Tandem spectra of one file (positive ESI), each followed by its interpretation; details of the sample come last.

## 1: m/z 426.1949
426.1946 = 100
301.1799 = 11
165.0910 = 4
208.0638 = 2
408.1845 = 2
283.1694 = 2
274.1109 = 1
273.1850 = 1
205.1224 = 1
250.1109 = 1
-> Ion formula probably C21H32NO6S+. CE 10.
Assigned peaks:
  165.0910: C10H13O2+
  205.1224: C13H17O2+
  208.0638: C7H14NO4S+
  250.1109: C10H20NO4S+
  273.1850: C18H25O2+
  274.1109: C12H20NO4S+
  283.1694: C19H23O2+
  301.1799: C19H25O3+
  408.1845: C21H30NO5S+
  426.1946: precursor

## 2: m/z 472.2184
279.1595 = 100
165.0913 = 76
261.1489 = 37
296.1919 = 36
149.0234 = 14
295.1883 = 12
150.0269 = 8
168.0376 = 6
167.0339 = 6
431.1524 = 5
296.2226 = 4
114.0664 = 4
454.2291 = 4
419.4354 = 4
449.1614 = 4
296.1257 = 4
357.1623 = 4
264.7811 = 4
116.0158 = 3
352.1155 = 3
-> Likely formula C22H30O10 ([M+NH4]+, ion C22H34NO10+). This ion alone may not settle the call. CE 20.
Assigned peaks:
  149.0234: C8H5O3+
  165.0913: C10H13O2+
  167.0339: C8H7O4+
  261.1489: C16H21O3+
  279.1595: C16H23O4+
  296.2226: C17H30NO3+

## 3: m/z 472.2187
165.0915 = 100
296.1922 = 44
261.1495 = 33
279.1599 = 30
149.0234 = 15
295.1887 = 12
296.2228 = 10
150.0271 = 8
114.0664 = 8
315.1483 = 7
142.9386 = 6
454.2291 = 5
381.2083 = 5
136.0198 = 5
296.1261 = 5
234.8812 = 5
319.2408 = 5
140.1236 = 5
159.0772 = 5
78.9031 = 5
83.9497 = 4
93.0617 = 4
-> Likely formula C22H30O10 ([M+NH4]+, ion C22H34NO10+). This ion alone may not settle the call. CE 25.
Assigned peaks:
  149.0234: C8H5O3+
  165.0915: C10H13O2+
  261.1495: C16H21O3+
  279.1599: C16H23O4+
  296.2228: C17H30NO3+

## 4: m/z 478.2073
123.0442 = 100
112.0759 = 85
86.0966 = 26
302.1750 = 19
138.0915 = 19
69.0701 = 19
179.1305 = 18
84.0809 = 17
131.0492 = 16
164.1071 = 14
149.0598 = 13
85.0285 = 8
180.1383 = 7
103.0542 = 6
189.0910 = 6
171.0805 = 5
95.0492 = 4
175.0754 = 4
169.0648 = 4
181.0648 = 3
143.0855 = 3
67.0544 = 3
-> Likely formula C24H31NO9 ([M+H]+, ion C24H32NO9+). CE 60.
Assigned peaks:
  69.0701: C5H9+
  84.0809: C5H10N+
  85.0285: C4H5O2+
  86.0966: C5H12N+
  95.0492: C6H7O+
  103.0542: C8H7+
  112.0759: C6H10NO+
  123.0442: C7H7O2+
  131.0492: C9H7O+
  138.0915: C8H12NO+
  149.0598: C9H9O2+
  164.1071: C10H14NO+
  171.0805: C12H11O+
  175.0754: C11H11O2+
  179.1305: C11H17NO+•
  180.1383: C11H18NO+
  189.0910: C12H13O2+
  302.1750: C18H24NO3+

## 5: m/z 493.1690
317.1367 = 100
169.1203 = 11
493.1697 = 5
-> Likely formula C22H30O11 ([M+Na]+, ion C22H30NaO11+). CE 25.
Chance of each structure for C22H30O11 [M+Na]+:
  CCC(CCC(C)O)COC(=O)c1ccccc1C(=O)OC1OC(C(=O)O)C(O)C(O)C1O (in silico) 0.17
  not listed 0.83
Assigned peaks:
  169.1203: C8H18NaO2+
  317.1367: C16H22NaO5+
  493.1697: precursor

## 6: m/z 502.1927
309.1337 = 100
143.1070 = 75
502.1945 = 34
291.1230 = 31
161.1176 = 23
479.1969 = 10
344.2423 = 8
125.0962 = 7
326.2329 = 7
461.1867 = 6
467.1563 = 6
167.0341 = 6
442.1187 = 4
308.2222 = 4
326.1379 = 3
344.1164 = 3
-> Likely formula C22H28O12 ([M+NH4]+, ion C22H32NO12+). Class: Organooxygen compounds. CE 10.
Assigned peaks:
  125.0962: C8H13O+
  143.1070: C8H15O2+
  161.1176: C8H17O3+
  167.0341: C8H7O4+
  291.1230: C16H19O5+
  309.1337: C16H21O6+
  467.1563: C22H27O11+
  502.1945: precursor

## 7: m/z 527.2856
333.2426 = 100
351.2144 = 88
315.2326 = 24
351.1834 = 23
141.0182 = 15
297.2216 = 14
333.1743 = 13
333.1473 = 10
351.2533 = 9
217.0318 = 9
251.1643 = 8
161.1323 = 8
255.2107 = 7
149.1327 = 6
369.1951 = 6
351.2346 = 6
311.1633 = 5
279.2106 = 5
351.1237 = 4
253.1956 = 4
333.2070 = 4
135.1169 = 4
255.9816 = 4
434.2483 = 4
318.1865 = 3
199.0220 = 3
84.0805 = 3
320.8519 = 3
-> Likely formula C27H42O10 ([M+H]+, ion C27H43O10+). CE 30.
Chance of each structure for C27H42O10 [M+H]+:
  CC12CC(=O)C3C(CCC4CC(OC5OC(C(=O)O)C(O)C(O)C5O)CCC43C)C1CCC2C(O)CO 0.15
  CC12CCC(OC3OC(C(=O)O)C(O)C(O)C3O)CC1CCC1C2CCC2(C)C1CCC2(O)C(=O)CO 0.07
  not listed 0.78
Assigned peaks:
  135.1169: C10H15+
  141.0182: C6H5O4+
  149.1327: C11H17+
  161.1323: C12H17+
  251.1643: C15H23O3+
  253.1956: C19H25+
  255.2107: C19H27+
  279.2106: C21H27+
  297.2216: C21H29O+
  315.2326: C21H31O2+
  333.2070: C20H29O4+
  333.2426: C21H33O3+
  351.2533: C21H35O4+

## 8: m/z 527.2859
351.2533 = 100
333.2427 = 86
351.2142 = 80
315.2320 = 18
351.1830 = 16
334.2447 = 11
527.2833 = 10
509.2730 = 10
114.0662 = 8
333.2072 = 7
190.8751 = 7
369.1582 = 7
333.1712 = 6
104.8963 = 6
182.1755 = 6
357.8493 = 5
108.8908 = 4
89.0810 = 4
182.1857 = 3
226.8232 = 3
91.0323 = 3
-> Likely formula C27H42O10 ([M+H]+, ion C27H43O10+). CE 15.
Chance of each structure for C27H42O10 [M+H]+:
  CC12CC(=O)C3C(CCC4CC(OC5OC(C(=O)O)C(O)C(O)C5O)CCC43C)C1CCC2C(O)CO 0.15
  CC12CCC(OC3OC(C(=O)O)C(O)C(O)C3O)CC1CCC1C2CCC2(C)C1CCC2(O)C(=O)CO 0.07
  not listed 0.78
Assigned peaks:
  315.2320: C21H31O2+
  333.1712: C19H25O5+
  333.2072: C20H29O4+
  333.2427: C21H33O3+
  351.2533: C21H35O4+
  527.2833: precursor

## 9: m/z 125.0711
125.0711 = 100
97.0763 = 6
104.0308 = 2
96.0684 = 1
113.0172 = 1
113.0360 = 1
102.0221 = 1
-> Likely formula C6H8N2O ([M+H]+, ion C6H9N2O+). CE 10.
Assigned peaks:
  97.0763: C5H9N2+
  125.0711: precursor

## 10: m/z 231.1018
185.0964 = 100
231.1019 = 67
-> Likely formula C14H14O3 ([M+H]+, ion C14H15O3+). CE 10.
Assigned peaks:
  185.0964: C13H13O+
  231.1019: precursor

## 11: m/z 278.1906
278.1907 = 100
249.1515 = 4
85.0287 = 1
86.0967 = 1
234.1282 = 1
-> The ion is C20H24N+. CE 25.
Assigned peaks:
  86.0967: C5H12N+
  234.1282: C17H16N+
  249.1515: C18H19N+•
  278.1907: precursor

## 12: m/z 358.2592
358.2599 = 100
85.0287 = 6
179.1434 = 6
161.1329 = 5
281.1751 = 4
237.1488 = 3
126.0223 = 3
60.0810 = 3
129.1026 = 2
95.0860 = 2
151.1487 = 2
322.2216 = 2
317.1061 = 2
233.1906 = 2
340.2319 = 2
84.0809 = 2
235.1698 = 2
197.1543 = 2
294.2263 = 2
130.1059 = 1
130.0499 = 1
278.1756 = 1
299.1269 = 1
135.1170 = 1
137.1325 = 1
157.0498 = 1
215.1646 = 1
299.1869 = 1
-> Level 3: CAR 12:1;O | C19H35NO5 | [M+H]+. CE 20.
Assigned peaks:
  60.0810: C3H10N+
  84.0809: C5H10N+
  85.0287: C4H5O2+
  95.0860: C7H11+
  130.0499: C5H8NO3+
  135.1170: C10H15+
  137.1325: C10H17+
  151.1487: C11H19+
  157.0498: C7H9O4+
  161.1329: C12H17+
  179.1434: C12H19O+
  197.1543: C12H21O2+
  215.1646: C12H23O3+
  233.1906: C16H25O+
  278.1756: C16H24NO3+
  281.1751: C16H25O4+
  358.2599: precursor

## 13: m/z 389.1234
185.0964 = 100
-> Ion formula probably C20H21O8+. CE 30.
Assigned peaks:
  185.0964: C13H13O+

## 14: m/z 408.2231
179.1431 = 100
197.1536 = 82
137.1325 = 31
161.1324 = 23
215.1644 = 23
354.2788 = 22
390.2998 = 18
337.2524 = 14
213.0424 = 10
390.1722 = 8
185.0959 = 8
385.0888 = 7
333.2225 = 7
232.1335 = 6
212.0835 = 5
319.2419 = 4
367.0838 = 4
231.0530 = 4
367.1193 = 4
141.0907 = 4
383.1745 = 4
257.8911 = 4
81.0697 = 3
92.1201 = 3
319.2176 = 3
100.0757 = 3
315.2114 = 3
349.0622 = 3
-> Likely formula C18H30O9 ([M+NH4]+, ion C18H34NO9+). CE 15.
Assigned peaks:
  137.1325: C10H17+
  161.1324: C12H17+
  179.1431: C12H19O+
  185.0959: C13H13O+
  197.1536: C12H21O2+
  215.1644: C12H23O3+

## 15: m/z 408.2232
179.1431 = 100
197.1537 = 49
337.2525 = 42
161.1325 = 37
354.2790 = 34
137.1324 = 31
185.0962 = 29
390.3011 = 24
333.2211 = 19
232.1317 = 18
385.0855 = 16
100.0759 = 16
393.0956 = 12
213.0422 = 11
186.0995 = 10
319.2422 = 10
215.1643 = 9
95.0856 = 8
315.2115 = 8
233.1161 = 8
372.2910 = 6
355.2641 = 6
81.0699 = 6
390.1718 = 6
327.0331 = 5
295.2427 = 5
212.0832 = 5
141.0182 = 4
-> Likely formula C18H30O9 ([M+NH4]+, ion C18H34NO9+). CE 20.
Assigned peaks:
  81.0699: C6H9+
  95.0856: C7H11+
  137.1324: C10H17+
  141.0182: C6H5O4+
  161.1325: C12H17+
  179.1431: C12H19O+
  185.0962: C13H13O+
  197.1537: C12H21O2+
  215.1643: C12H23O3+

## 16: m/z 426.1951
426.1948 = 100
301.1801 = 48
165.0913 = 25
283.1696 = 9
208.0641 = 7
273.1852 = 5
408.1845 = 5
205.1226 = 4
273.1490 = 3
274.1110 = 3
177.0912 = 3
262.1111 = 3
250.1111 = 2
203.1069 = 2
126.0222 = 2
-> Ion formula probably C21H32NO6S+. CE 15.
Assigned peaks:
  126.0222: C2H8NO3S+
  165.0913: C10H13O2+
  177.0912: C11H13O2+
  203.1069: C13H15O2+
  205.1226: C13H17O2+
  208.0641: C7H14NO4S+
  250.1111: C10H20NO4S+
  262.1111: C11H20NO4S+
  273.1490: C17H21O3+
  273.1852: C18H25O2+
  274.1110: C12H20NO4S+
  283.1696: C19H23O2+
  301.1801: C19H25O3+
  408.1845: C21H30NO5S+
  426.1948: precursor

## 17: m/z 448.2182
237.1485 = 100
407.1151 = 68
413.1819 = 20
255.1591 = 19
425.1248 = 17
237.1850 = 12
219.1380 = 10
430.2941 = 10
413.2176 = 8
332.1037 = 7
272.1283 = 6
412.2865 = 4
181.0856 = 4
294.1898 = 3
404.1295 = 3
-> Likely formula C20H30O10 ([M+NH4]+, ion C20H34NO10+). CE 10.
Assigned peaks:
  219.1380: C14H19O2+
  237.1485: C14H21O3+
  237.1850: C15H25O2+
  255.1591: C14H23O4+
  413.1819: C20H29O9+

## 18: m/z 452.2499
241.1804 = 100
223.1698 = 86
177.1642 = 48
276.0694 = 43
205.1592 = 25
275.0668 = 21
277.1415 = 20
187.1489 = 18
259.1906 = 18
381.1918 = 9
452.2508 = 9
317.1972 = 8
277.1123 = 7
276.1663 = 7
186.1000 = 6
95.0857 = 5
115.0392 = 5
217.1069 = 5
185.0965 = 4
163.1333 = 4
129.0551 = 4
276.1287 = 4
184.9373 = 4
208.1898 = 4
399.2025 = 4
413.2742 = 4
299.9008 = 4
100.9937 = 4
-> Likely formula C20H34O10 ([M+NH4]+, ion C20H38NO10+). CE 20.
Assigned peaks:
  95.0857: C7H11+
  115.0392: C5H7O3+
  129.0551: C6H9O3+
  163.1333: C8H19O3+
  177.1642: C13H21+
  185.0965: C13H13O+
  187.1489: C14H19+
  205.1592: C14H21O+
  217.1069: C10H17O5+
  223.1698: C14H23O2+
  241.1804: C14H25O3+
  259.1906: C14H27O4+
  317.1972: C16H29O6+
  381.1918: C20H29O7+
  452.2508: precursor

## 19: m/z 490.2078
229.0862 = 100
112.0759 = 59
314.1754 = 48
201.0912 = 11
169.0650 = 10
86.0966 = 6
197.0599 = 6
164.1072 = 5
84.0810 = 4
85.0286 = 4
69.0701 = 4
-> Ion formula probably C25H32NO9+. Class: Organooxygen compounds. CE 30.
Assigned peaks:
  84.0810: C5H10N+
  85.0286: C4H5O2+
  86.0966: C5H12N+
  112.0759: C6H10NO+
  164.1072: C10H14NO+
  169.0650: C12H9O+
  197.0599: C13H9O2+
  201.0912: C13H13O2+
  229.0862: C14H13O3+
  314.1754: C19H24NO3+

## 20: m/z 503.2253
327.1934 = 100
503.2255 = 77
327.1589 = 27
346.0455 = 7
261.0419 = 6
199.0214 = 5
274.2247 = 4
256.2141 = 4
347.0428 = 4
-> Likely formula C25H36O9 ([M+Na]+, ion C25H36NaO9+). CE 25.
Chance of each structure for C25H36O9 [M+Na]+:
  11-Oxo-androsterone glucuronide, CC12CC(=O)C3C(CCC4CC(OC5OC(C(=O)O)C(O)C(O)C5O)CCC43C)C1CCC2=O 0.10
  not listed 0.90
Assigned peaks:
  199.0214: C6H8NaO6+
  327.1589: C20H23O4+
  327.1934: C19H28NaO3+
  503.2255: precursor

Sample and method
Study organism: Homo sapiens
Dataset: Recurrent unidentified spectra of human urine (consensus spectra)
